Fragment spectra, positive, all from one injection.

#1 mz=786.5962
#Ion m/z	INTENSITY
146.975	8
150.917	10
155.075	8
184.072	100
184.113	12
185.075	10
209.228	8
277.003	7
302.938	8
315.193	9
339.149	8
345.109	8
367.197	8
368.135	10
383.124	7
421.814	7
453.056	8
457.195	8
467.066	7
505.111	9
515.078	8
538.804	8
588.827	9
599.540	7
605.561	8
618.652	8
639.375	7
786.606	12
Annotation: Fragments are those of a phosphatidylcholine. Mass fits PC 36:2, C44H84NO8P, as [M+H]+. It comes off at 458 s.
Fragment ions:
  184.072 C5H15NO4P+
  345.109 C15H22O7P+
  599.540 C40H71O3+
  618.652 C42H84NO+
  786.606 C44H85NO8P+ (precursor)

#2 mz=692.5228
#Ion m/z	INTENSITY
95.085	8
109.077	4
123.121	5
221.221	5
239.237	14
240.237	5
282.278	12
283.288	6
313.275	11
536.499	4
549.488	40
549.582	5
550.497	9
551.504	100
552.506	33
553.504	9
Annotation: phosphatidylethanolamine; PE 32:0; C37H74NO8P; [M+H]+. It comes off at 573 s.
Fragment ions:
  95.085 C7H11+
  239.237 C16H31O+
  282.278 C18H36NO+
  313.275 C19H37O3+
  536.499 C34H66NO3+
  549.488 C35H65O4+
  550.497 C31H69NO4P+
  551.504 C35H67O4+

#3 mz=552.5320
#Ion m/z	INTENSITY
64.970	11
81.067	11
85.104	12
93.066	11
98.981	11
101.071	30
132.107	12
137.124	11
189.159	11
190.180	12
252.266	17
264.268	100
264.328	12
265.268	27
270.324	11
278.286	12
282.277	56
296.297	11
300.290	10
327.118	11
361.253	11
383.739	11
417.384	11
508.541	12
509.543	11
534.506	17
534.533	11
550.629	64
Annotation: Head-group and chain ions give ceramide: Cer 18:1;O2/17:0, C35H69NO3, [M+H]+. Double-bond positions are not determined. It comes off at 643 s.
Fragment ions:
  190.180 C10H24NO2+
  264.268 C18H34N+
  278.286 C19H36N+
  282.277 C18H36NO+
  300.290 C18H38NO2+
  508.541 C34H70NO+

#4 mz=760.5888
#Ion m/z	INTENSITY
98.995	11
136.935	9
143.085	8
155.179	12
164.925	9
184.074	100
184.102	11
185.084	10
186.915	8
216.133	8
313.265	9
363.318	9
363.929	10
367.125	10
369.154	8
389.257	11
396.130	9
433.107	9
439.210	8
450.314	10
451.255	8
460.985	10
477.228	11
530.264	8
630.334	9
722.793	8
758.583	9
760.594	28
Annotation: phosphatidylcholine; PC 34:1; C42H82NO8P; [M+H]+. Sum composition; the individual chains are not resolved. It comes off at 440 s.
Fragment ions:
  98.995 C3HNO3+•
  143.085 C11H11+
  155.179 C11H23+
  184.074 C5H15NO4P+
  185.084 C12H11NO+•

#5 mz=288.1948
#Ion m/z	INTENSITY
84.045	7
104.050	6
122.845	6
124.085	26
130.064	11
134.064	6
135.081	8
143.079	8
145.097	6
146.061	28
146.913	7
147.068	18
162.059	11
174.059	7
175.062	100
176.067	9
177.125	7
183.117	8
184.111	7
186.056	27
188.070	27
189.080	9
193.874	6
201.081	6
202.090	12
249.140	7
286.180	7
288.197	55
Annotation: Ion formula C18H26NO2+; adduct and structure open. Likely class: Quinolines and derivatives. It comes off at 543 s.
Fragment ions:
  84.045 C4H6NO+
  104.050 C7H6N+
  130.064 C9H8N+
  135.081 C9H11O+
  146.061 C9H8NO+
  147.068 C9H9NO+•
  175.062 C10H9NO2+•
  183.117 C14H15+
  184.111 C13H14N+
  188.070 C11H10NO2+
  288.197 C18H26NO2+ (precursor)

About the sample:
Sample origin: Pseudomonas aeruginosa
MS platform: maXis
Run details: strain: PACF09; treatment: bicarbonate
Title: Bicarbonate and Pseudomonas 3D
